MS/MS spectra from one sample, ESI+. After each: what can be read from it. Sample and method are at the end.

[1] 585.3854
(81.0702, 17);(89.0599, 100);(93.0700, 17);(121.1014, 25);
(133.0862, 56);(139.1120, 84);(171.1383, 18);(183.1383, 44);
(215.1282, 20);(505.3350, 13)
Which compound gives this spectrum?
C28H57O12+; most likely C28H56O12 as [M+H]+. No structure assigned. Retention time: 506 s.
Assigned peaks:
81.0702 = C6H9+
89.0599 = C4H9O2+
93.0700 = C7H9+
121.1014 = C9H13+
139.1120 = C9H15O+
171.1383 = C10H19O2+
183.1383 = C11H19O2+
215.1282 = C11H19O4+

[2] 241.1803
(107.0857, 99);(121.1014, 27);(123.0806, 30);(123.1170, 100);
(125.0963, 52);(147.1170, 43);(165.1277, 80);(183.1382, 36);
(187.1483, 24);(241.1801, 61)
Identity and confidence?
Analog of ilicic acid (C=C(C(=O)O)C1CCC2(C)CCCC(C)(O)C2C1); mass difference -12.0000, -C. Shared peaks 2, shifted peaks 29. Formula C14H24O3, [M+H]+. The formula is firmer than the structure. Retention time: 507 s.
Assigned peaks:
107.0857 = C8H11+ (loss of C6H14O3)
121.1014 = C9H13+ (loss of C5H12O3)
123.0806 = C8H11O+ (loss of C6H14O2)
123.1170 = C9H15+ (loss of C5H10O3)
125.0963 = C8H13O+ (loss of C6H12O2)
147.1170 = C11H15+ (loss of C3H10O3)
165.1277 = C11H17O+ (loss of C3H8O2)
183.1382 = C11H19O2+ (loss of C3H6O)
187.1483 = C14H19+ (loss of 3 H2O)
241.1801 = C14H25O3+ precursor

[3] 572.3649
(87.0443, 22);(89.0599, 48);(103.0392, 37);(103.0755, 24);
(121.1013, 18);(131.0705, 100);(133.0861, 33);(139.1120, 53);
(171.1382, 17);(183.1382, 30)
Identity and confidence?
C26H54NO12+; most likely C26H50O12 as [M+NH4]+. No structure assigned. Likely class: Carboxylic acids and derivatives. Retention time: 514 s.
Assigned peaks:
87.0443 = C4H7O2+
89.0599 = C4H9O2+
103.0392 = C4H7O3+
103.0755 = C5H11O2+
121.1013 = C9H13+
131.0705 = C6H11O3+
139.1120 = C9H15O+
171.1382 = C10H19O2+
183.1382 = C11H19O2+

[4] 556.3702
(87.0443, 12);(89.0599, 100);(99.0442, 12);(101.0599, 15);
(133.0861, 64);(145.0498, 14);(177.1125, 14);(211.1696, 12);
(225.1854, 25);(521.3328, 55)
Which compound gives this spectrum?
C26H54NO11+; most likely C26H50O11 as [M+NH4]+. No structure assigned. Retention time: 515 s.
Assigned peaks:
87.0443 = C4H7O2+
89.0599 = C4H9O2+
99.0442 = C5H7O2+
101.0599 = C5H9O2+
145.0498 = C6H9O4+
211.1696 = C13H23O2+
225.1854 = C14H25O2+
521.3328 = C26H49O10+ (loss of H2O + NH3)

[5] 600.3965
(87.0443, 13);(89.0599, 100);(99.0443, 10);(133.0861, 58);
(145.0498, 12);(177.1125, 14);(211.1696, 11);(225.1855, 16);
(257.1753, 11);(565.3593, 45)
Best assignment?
C28H58NO12+; most likely C28H54O12 as [M+NH4]+. No structure assigned. Retention time: 516 s.
Assigned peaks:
87.0443 = C4H7O2+
89.0599 = C4H9O2+
99.0443 = C5H7O2+
145.0498 = C6H9O4+
211.1696 = C13H23O2+
225.1855 = C14H25O2+
257.1753 = C14H25O4+
565.3593 = C28H53O11+ (loss of H2O + NH3)

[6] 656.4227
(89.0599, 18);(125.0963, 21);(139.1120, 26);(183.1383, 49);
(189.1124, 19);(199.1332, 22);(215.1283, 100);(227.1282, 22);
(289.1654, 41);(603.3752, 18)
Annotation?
C31H62NO13+; most likely C31H58O13 as [M+NH4]+. No structure assigned. Retention time: 517 s.
Assigned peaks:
89.0599 = C4H9O2+
125.0963 = C8H13O+
139.1120 = C9H15O+
183.1383 = C11H19O2+
189.1124 = C9H17O4+
199.1332 = C11H19O3+
215.1283 = C11H19O4+
227.1282 = C12H19O4+
289.1654 = C14H25O6+
603.3752 = C31H55O11+ (loss of 2 H2O + NH3)

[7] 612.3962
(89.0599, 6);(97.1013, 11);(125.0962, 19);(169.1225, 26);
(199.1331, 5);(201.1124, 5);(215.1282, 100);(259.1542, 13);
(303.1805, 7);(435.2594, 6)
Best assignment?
C29H58NO12+; most likely C29H54O12 as [M+NH4]+. No structure assigned. Retention time: 521 s.
Assigned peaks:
89.0599 = C4H9O2+
97.1013 = C7H13+
125.0962 = C8H13O+
169.1225 = C10H17O2+
199.1331 = C11H19O3+
201.1124 = C10H17O4+
215.1282 = C11H19O4+
259.1542 = C13H23O5+
303.1805 = C15H27O6+
435.2594 = C21H39O9+ (loss of C8H19NO3)

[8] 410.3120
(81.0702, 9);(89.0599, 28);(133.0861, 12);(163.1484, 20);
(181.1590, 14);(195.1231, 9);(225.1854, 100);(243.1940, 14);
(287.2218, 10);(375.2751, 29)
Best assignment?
C20H44NO7+; most likely C20H40O7 as [M+NH4]+. No structure assigned. Retention time: 523 s.
Assigned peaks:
81.0702 = C6H9+
89.0599 = C4H9O2+
163.1484 = C12H19+
181.1590 = C12H21O+
195.1231 = C8H19O5+
225.1854 = C14H25O2+ (loss of C6H19NO5)
375.2751 = C20H39O6+ (loss of H2O + NH3)

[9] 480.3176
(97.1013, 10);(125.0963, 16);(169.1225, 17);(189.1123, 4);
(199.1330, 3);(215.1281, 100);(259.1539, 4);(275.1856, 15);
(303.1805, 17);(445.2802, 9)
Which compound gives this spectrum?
C23H46NO9+; most likely C23H42O9 as [M+NH4]+. No structure assigned. Retention time: 523 s.
Assigned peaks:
97.1013 = C7H13+
125.0963 = C8H13O+
169.1225 = C10H17O2+
189.1123 = C9H17O4+
215.1281 = C11H19O4+
259.1539 = C13H23O5+
275.1856 = C14H27O5+
303.1805 = C15H27O6+ (loss of C8H19NO3)
445.2802 = C23H41O8+ (loss of H2O + NH3)

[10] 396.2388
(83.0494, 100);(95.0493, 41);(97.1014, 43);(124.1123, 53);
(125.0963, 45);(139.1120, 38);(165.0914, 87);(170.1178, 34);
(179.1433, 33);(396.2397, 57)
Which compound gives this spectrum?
The ion is C21H34NO6+. Retention time: 525 s.
Assigned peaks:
83.0494 = C5H7O+
95.0493 = C6H7O+
97.1014 = C7H13+
124.1123 = C8H14N+
125.0963 = C8H13O+
139.1120 = C9H15O+
165.0914 = C10H13O2+
170.1178 = C9H16NO2+
179.1433 = C12H19O+
396.2397 = C21H34NO6+ precursor

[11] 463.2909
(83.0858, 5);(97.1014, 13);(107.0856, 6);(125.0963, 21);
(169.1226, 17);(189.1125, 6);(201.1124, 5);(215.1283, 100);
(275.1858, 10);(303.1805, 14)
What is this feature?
Tentative composition C23H43O9+. This ion alone may not settle the call. Retention time: 525 s.
Assigned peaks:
83.0858 = C6H11+
97.1014 = C7H13+
107.0856 = C8H11+
125.0963 = C8H13O+
169.1226 = C10H17O2+
189.1125 = C9H17O4+
201.1124 = C10H17O4+
215.1283 = C11H19O4+
275.1858 = C14H27O5+ (loss of C9H16O4)
303.1805 = C15H27O6+ (loss of C8H16O3)

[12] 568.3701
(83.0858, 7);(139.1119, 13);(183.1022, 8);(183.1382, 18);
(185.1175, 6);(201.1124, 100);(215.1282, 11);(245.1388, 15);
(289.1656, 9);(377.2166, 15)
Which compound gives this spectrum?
C27H54NO11+; most likely C27H50O11 as [M+NH4]+. No structure assigned. Retention time: 526 s.
Assigned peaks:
83.0858 = C6H11+
139.1119 = C9H15O+
183.1022 = C10H15O3+
183.1382 = C11H19O2+
185.1175 = C10H17O3+
201.1124 = C10H17O4+
215.1282 = C11H19O4+
245.1388 = C12H21O5+
289.1656 = C14H25O6+
377.2166 = C18H33O8+ (loss of C9H21NO3)

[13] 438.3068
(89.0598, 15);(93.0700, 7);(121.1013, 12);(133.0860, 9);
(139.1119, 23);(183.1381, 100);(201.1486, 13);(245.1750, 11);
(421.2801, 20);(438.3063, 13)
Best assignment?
C21H44NO8+; most likely C21H40O8 as [M+NH4]+. No structure assigned. Retention time: 526 s.
Assigned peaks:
89.0598 = C4H9O2+
93.0700 = C7H9+
121.1013 = C9H13+
139.1119 = C9H15O+
183.1381 = C11H19O2+
201.1486 = C11H21O3+
245.1750 = C13H25O4+ (loss of C8H19NO4)
421.2801 = C21H41O8+ (loss of NH3)
438.3063 = C21H44NO8+ precursor

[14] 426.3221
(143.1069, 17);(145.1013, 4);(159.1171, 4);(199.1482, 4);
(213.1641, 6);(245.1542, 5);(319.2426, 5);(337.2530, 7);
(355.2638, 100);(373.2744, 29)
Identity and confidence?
[M+NH4]+ of cholic acid (C24H40O5); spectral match. CC(CCC(=O)O)C1CCC2C3C(O)CC4CC(O)CCC4(C)C3CC(O)C12C. Belongs to Lipids and lipid-like molecules > Steroids and steroid derivatives. Retention time: 526 s.
Assigned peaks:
145.1013 = C11H13+
159.1171 = C12H15+
199.1482 = C15H19+
213.1641 = C16H21+
337.2530 = C24H33O+ (loss of H11NO4)
355.2638 = C24H35O2+ (loss of H9NO3)
373.2744 = C24H37O3+ (loss of 2 H2O + NH3)

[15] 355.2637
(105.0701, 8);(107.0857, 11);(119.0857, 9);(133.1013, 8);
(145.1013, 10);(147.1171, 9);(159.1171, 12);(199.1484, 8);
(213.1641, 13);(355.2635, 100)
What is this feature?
The ion is C24H35O2+. Likely class: Steroids and steroid derivatives. Retention time: 527 s.
Assigned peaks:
105.0701 = C8H9+
107.0857 = C8H11+
119.0857 = C9H11+
145.1013 = C11H13+
147.1171 = C11H15+
159.1171 = C12H15+ (loss of C12H20O2)
199.1484 = C15H19+ (loss of C9H16O2)
213.1641 = C16H21+ (loss of C8H14O2)
355.2635 = C24H35O2+ precursor

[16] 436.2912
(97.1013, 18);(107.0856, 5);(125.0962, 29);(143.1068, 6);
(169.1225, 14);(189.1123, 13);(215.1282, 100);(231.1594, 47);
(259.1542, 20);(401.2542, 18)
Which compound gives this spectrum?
C21H42NO8+; most likely C21H38O8 as [M+NH4]+. No structure assigned. Retention time: 527 s.
Assigned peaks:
97.1013 = C7H13+
107.0856 = C8H11+
125.0962 = C8H13O+
143.1068 = C8H15O2+
169.1225 = C10H17O2+
189.1123 = C9H17O4+
215.1282 = C11H19O4+
231.1594 = C12H23O4+
259.1542 = C13H23O5+ (loss of C8H19NO3)
401.2542 = C21H37O7+ (loss of H2O + NH3)

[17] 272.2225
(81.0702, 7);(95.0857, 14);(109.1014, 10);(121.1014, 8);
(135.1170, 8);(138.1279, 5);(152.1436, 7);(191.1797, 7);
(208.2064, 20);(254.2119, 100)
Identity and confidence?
C15H30NO3+; most likely C15H29NO3 as [M+H]+. No structure assigned. Retention time: 532 s.
Assigned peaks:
81.0702 = C6H9+ (loss of C9H21NO3)
95.0857 = C7H11+ (loss of C8H19NO3)
109.1014 = C8H13+ (loss of C7H17NO3)
121.1014 = C9H13+ (loss of C6H17NO3)
135.1170 = C10H15+ (loss of C5H15NO3)
138.1279 = C9H16N+ (loss of C6H14O3)
152.1436 = C10H18N+ (loss of C5H12O3)
191.1797 = C14H23+ (loss of CH7NO3)
208.2064 = C14H26N+ (loss of CH2O2 + H2O)
254.2119 = C15H28NO2+ (loss of H2O)
Structure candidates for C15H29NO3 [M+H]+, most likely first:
15-amino-15-oxopentadecanoic acid, NC(=O)CCCCCCCCCCCCCC(=O)O (in silico), p=16%
none of these, p=84%

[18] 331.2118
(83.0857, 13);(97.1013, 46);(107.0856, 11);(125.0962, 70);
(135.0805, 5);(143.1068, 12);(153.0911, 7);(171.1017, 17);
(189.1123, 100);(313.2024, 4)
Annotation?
C17H31O6+; most likely C17H30O6 as [M+H]+. No structure assigned. Retention time: 534 s.
Assigned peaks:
83.0857 = C6H11+
97.1013 = C7H13+
107.0856 = C8H11+
125.0962 = C8H13O+
135.0805 = C9H11O+ (loss of C8H20O5)
143.1068 = C8H15O2+ (loss of C9H16O4)
153.0911 = C9H13O2+ (loss of C8H18O4)
171.1017 = C9H15O3+ (loss of C8H16O3)
189.1123 = C9H17O4+ (loss of C8H14O2)
Structure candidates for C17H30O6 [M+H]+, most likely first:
O=C(O)CCCCCCCOC(=O)CCCCCCCC(=O)O (in silico), p=10%
none of these, p=90%

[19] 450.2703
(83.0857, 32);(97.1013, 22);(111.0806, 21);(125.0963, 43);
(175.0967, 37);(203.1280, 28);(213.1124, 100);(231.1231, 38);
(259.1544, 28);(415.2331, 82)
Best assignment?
C21H40NO9+; most likely C21H36O9 as [M+NH4]+. No structure assigned. Retention time: 535 s.
Assigned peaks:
83.0857 = C6H11+
97.1013 = C7H13+
111.0806 = C7H11O+
125.0963 = C8H13O+
175.0967 = C8H15O4+
203.1280 = C10H19O4+
213.1124 = C11H17O4+
231.1231 = C11H19O5+
259.1544 = C13H23O5+ (loss of C8H17NO4)
415.2331 = C21H35O8+ (loss of H2O + NH3)

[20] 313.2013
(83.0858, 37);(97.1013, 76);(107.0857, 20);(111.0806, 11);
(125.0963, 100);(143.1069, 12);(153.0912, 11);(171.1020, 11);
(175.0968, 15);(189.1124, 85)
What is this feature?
Tentative composition C17H29O5+. Retention time: 535 s.
Assigned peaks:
83.0858 = C6H11+
97.1013 = C7H13+
107.0857 = C8H11+
111.0806 = C7H11O+
125.0963 = C8H13O+ (loss of C9H16O4)
143.1069 = C8H15O2+ (loss of C9H14O3)
153.0912 = C9H13O2+ (loss of C8H16O3)
171.1020 = C9H15O3+ (loss of C8H14O2)
175.0968 = C8H15O4+ (loss of C9H14O)
189.1124 = C9H17O4+ (loss of C8H12O)

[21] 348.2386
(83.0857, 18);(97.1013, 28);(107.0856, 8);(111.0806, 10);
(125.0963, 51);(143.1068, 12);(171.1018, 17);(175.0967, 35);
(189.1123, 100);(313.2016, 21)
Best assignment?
The ion is C17H34NO6+. Likely class: Fatty Acyls. Retention time: 536 s.
Assigned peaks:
83.0857 = C6H11+
97.1013 = C7H13+
107.0856 = C8H11+
111.0806 = C7H11O+
125.0963 = C8H13O+
143.1068 = C8H15O2+
171.1018 = C9H15O3+ (loss of C8H19NO3)
175.0967 = C8H15O4+ (loss of C9H19NO2)
189.1123 = C9H17O4+ (loss of C8H17NO2)
313.2016 = C17H29O5+ (loss of H2O + NH3)

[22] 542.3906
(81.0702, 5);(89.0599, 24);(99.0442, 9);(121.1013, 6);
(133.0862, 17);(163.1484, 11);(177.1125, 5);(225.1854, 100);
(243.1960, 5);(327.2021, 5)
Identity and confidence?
C26H56NO10+; most likely C26H52O10 as [M+NH4]+. No structure assigned. Likely class: Fatty Acyls. Retention time: 539 s.
Assigned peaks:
81.0702 = C6H9+
89.0599 = C4H9O2+
99.0442 = C5H7O2+
121.1013 = C9H13+
163.1484 = C12H19+
225.1854 = C14H25O2+
243.1960 = C14H27O3+
327.2021 = C14H31O8+
Structure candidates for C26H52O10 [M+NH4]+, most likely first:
O=C(CCCCCCCCCCCO)OCCOCCOCCOCCOCCOCCOCCO (in silico), p=12%
none of these, p=88%

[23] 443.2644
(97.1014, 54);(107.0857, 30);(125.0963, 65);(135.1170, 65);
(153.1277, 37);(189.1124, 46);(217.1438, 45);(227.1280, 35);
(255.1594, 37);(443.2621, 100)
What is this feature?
The ion is C23H39O8+. May be an in-source fragment. Retention time: 545 s.
Assigned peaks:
97.1014 = C7H13+
107.0857 = C8H11+
125.0963 = C8H13O+
135.1170 = C10H15+
153.1277 = C10H17O+
189.1124 = C9H17O4+
217.1438 = C11H21O4+
227.1280 = C12H19O4+
255.1594 = C14H23O4+ (loss of C9H16O4)
443.2621 = C23H39O8+ precursor

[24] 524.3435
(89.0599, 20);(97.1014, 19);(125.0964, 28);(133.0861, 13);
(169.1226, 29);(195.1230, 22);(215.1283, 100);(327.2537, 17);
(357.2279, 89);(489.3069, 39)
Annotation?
C25H50NO10+; most likely C25H46O10 as [M+NH4]+. No structure assigned. Retention time: 546 s.
Assigned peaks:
89.0599 = C4H9O2+
97.1014 = C7H13+
125.0964 = C8H13O+
169.1226 = C10H17O2+
195.1230 = C8H19O5+
215.1283 = C11H19O4+
327.2537 = C19H35O4+ (loss of C6H15NO6)
489.3069 = C25H45O9+ (loss of H2O + NH3)

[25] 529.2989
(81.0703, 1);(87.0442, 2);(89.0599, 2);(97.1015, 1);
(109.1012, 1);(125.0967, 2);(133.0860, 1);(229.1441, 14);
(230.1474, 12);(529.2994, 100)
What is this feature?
C25H46NaO10+; most likely C25H46O10 as [M+Na]+. No structure assigned. This ion alone may not settle the call. Retention time: 546 s.
Assigned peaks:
81.0703 = C6H9+
87.0442 = C4H7O2+
89.0599 = C4H9O2+
97.1015 = C7H13+
109.1012 = C8H13+
125.0967 = C8H13O+
229.1441 = C12H21O4+
529.2994 = C25H46NaO10+ precursor

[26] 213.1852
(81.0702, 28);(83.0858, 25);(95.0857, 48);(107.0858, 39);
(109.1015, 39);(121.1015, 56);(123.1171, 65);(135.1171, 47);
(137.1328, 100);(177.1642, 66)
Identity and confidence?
C13H25O2+; most likely C13H24O2 as [M+H]+. No structure assigned. Retention time: 549 s.
Assigned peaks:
81.0702 = C6H9+ (loss of C7H16O2)
83.0858 = C6H11+ (loss of C7H14O2)
95.0857 = C7H11+ (loss of C6H14O2)
107.0858 = C8H11+ (loss of C5H14O2)
109.1015 = C8H13+ (loss of C5H12O2)
123.1171 = C9H15+ (loss of C4H10O2)
135.1171 = C10H15+ (loss of C3H10O2)
137.1328 = C10H17+ (loss of C3H8O2)
177.1642 = C13H21+ (loss of 2 H2O)

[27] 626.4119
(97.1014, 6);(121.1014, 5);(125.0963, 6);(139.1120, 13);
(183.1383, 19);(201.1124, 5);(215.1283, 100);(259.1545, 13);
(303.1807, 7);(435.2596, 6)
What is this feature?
C30H60NO12+; most likely C30H56O12 as [M+NH4]+. No structure assigned. Retention time: 551 s.
Assigned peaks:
97.1014 = C7H13+
121.1014 = C9H13+
125.0963 = C8H13O+
139.1120 = C9H15O+
183.1383 = C11H19O2+
201.1124 = C10H17O4+
215.1283 = C11H19O4+
259.1545 = C13H23O5+
303.1807 = C15H27O6+
435.2596 = C21H39O9+ (loss of C9H21NO3)

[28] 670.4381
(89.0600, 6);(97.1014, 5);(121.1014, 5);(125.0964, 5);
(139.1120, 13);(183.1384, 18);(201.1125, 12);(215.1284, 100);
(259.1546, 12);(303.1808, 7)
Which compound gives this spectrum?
C32H64NO13+; most likely C32H60O13 as [M+NH4]+. No structure assigned. Retention time: 551 s.
Assigned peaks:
89.0600 = C4H9O2+
97.1014 = C7H13+
121.1014 = C9H13+
125.0964 = C8H13O+
139.1120 = C9H15O+
183.1384 = C11H19O2+
201.1125 = C10H17O4+
215.1284 = C11H19O4+
259.1546 = C13H23O5+
303.1808 = C15H27O6+

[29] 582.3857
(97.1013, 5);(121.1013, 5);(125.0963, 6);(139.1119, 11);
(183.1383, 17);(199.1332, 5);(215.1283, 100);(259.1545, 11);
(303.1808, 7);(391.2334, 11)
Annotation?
C28H56NO11+; most likely C28H52O11 as [M+NH4]+. No structure assigned. Retention time: 552 s.
Assigned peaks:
97.1013 = C7H13+
121.1013 = C9H13+
125.0963 = C8H13O+
139.1119 = C9H15O+
183.1383 = C11H19O2+
199.1332 = C11H19O3+
215.1283 = C11H19O4+
259.1545 = C13H23O5+
303.1808 = C15H27O6+
391.2334 = C19H35O8+ (loss of C9H21NO3)

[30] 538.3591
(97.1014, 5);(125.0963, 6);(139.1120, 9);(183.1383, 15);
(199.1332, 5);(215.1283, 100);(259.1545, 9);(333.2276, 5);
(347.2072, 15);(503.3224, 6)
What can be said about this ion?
C26H52NO10+; most likely C26H48O10 as [M+NH4]+. No structure assigned. Retention time: 553 s.
Assigned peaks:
97.1014 = C7H13+
125.0963 = C8H13O+
139.1120 = C9H15O+
183.1383 = C11H19O2+
199.1332 = C11H19O3+
215.1283 = C11H19O4+
259.1545 = C13H23O5+
333.2276 = C17H33O6+
347.2072 = C17H31O7+ (loss of C9H21NO3)
503.3224 = C26H47O9+ (loss of H2O + NH3)

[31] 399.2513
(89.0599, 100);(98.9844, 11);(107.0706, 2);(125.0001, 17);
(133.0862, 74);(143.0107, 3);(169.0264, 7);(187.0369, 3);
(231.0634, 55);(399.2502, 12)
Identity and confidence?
C18H40O7P+; most likely C18H39O7P as [M+H]+. No structure assigned. Likely class: Organic phosphoric acids and derivatives. Retention time: 554 s.
Assigned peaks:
89.0599 = C4H9O2+
98.9844 = H4O4P+
125.0001 = C2H6O4P+
169.0264 = C4H10O5P+
231.0634 = C6H16O7P+ (loss of C12H24)
399.2502 = C18H40O7P+ precursor
Structure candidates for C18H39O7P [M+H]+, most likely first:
2-[2-(2-dodecoxyethoxy)ethoxy]ethyl dihydrogen phosphate, CCCCCCCCCCCCOCCOCCOCCOP(=O)(O)O, p=22%
none of these, p=78%

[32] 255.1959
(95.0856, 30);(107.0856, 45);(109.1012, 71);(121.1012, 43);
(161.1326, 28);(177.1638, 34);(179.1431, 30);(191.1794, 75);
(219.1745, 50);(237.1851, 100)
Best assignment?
The ion is C15H27O3+. Retention time: 554 s.
Assigned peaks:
95.0856 = C7H11+ (loss of C8H16O3)
107.0856 = C8H11+ (loss of C7H16O3)
109.1012 = C8H13+ (loss of C7H14O3)
121.1012 = C9H13+ (loss of C6H14O3)
161.1326 = C12H17+ (loss of C3H10O3)
177.1638 = C13H21+ (loss of C2H6O3)
179.1431 = C12H19O+ (loss of C3H8O2)
191.1794 = C14H23+ (loss of CH2O2 + H2O)
219.1745 = C15H23O+ (loss of 2 H2O)
237.1851 = C15H25O2+ (loss of H2O)

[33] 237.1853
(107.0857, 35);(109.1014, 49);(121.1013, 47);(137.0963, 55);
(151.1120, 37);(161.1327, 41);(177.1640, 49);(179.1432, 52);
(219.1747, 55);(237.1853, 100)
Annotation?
The ion is C15H25O2+. Likely class: Prenol lipids. Retention time: 554 s.
Assigned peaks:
107.0857 = C8H11+ (loss of C7H14O2)
109.1014 = C8H13+ (loss of C7H12O2)
121.1013 = C9H13+ (loss of C6H12O2)
137.0963 = C9H13O+ (loss of C6H12O)
151.1120 = C10H15O+ (loss of C5H10O)
161.1327 = C12H17+ (loss of C3H8O2)
177.1640 = C13H21+ (loss of C2H4O2)
179.1432 = C12H19O+ (loss of C3H6O)
219.1747 = C15H23O+ (loss of H2O)
237.1853 = C15H25O2+ precursor

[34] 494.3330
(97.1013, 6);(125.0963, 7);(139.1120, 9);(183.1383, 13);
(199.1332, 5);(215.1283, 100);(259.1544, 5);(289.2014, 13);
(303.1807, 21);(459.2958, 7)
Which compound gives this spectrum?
C24H48NO9+; most likely C24H44O9 as [M+NH4]+. No structure assigned. Retention time: 556 s.
Assigned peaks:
97.1013 = C7H13+
125.0963 = C8H13O+
139.1120 = C9H15O+
183.1383 = C11H19O2+
199.1332 = C11H19O3+
215.1283 = C11H19O4+
259.1544 = C13H23O5+
289.2014 = C15H29O5+
303.1807 = C15H27O6+ (loss of C9H21NO3)
459.2958 = C24H43O8+ (loss of H2O + NH3)

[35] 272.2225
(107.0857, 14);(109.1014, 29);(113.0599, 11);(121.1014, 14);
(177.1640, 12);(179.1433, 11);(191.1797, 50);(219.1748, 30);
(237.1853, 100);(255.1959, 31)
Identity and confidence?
C15H30NO3+; most likely C15H26O3 as [M+NH4]+. No structure assigned. Retention time: 557 s.
Assigned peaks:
107.0857 = C8H11+ (loss of C7H19NO3)
109.1014 = C8H13+ (loss of C7H17NO3)
113.0599 = C6H9O2+ (loss of C9H21NO)
121.1014 = C9H13+ (loss of C6H17NO3)
177.1640 = C13H21+ (loss of C2H9NO3)
179.1433 = C12H19O+ (loss of C3H11NO2)
191.1797 = C14H23+ (loss of CH7NO3)
219.1748 = C15H23O+ (loss of 2 H2O + NH3)
237.1853 = C15H25O2+ (loss of H2O + NH3)
255.1959 = C15H27O3+ (loss of NH3)

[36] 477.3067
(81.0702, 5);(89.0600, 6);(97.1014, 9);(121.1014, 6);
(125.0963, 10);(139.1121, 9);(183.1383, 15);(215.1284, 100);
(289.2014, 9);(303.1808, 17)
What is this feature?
C24H45O9+; most likely C24H44O9 as [M+H]+. No structure assigned. Retention time: 558 s.
Assigned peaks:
81.0702 = C6H9+
89.0600 = C4H9O2+
97.1014 = C7H13+
121.1014 = C9H13+
125.0963 = C8H13O+
139.1121 = C9H15O+
183.1383 = C11H19O2+
215.1284 = C11H19O4+
289.2014 = C15H29O5+ (loss of C9H16O4)
303.1808 = C15H27O6+ (loss of C9H18O3)

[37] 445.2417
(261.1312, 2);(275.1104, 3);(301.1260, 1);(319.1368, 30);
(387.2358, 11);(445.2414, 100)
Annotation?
C20H38NaO9+; most likely C20H38O9 as [M+Na]+. No structure assigned. Likely class: Carboxylic acids and derivatives. Retention time: 558 s.
Assigned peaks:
261.1312 = C10H22NaO6+ (loss of C10H16O3)
275.1104 = C10H20NaO7+ (loss of C10H18O2)
319.1368 = C12H24NaO8+ (loss of C8H14O)
387.2358 = C18H36NaO7+ (loss of C2H2O2)
445.2414 = C20H38NaO9+ precursor
Structure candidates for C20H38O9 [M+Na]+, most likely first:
CCCCCCCC(=O)OCCOCCOCCOCCOCCOCC(=O)O, p=45%
CCCCC(CC)C(=O)OCCOCCOCCOCCOCCOCC(=O)O, p=26%
none of these, p=29%

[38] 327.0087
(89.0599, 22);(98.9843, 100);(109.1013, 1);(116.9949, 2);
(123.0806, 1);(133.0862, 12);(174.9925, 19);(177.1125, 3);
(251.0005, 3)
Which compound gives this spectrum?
The ion is C9H19Cl3O4P+. Likely class: Organic phosphoric acids and derivatives. Retention time: 560 s.
Structure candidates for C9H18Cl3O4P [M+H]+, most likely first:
Tris(1-chloro-2-propyl)phosphate, CC(CCl)OP(=O)(OC(C)CCl)OC(C)CCl, p=28%
bis(1-chloropropan-2-yl) 2-chloropropyl phosphate, CC(Cl)COP(=O)(OC(C)CCl)OC(C)CCl, p=5%
Tris(2-chloropropyl) phosphate, CC(Cl)COP(=O)(OCC(C)Cl)OCC(C)Cl, p=4%
none of these, p=63%

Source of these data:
Source given for the study: environmental samples
Instrument: Q Exactive
Study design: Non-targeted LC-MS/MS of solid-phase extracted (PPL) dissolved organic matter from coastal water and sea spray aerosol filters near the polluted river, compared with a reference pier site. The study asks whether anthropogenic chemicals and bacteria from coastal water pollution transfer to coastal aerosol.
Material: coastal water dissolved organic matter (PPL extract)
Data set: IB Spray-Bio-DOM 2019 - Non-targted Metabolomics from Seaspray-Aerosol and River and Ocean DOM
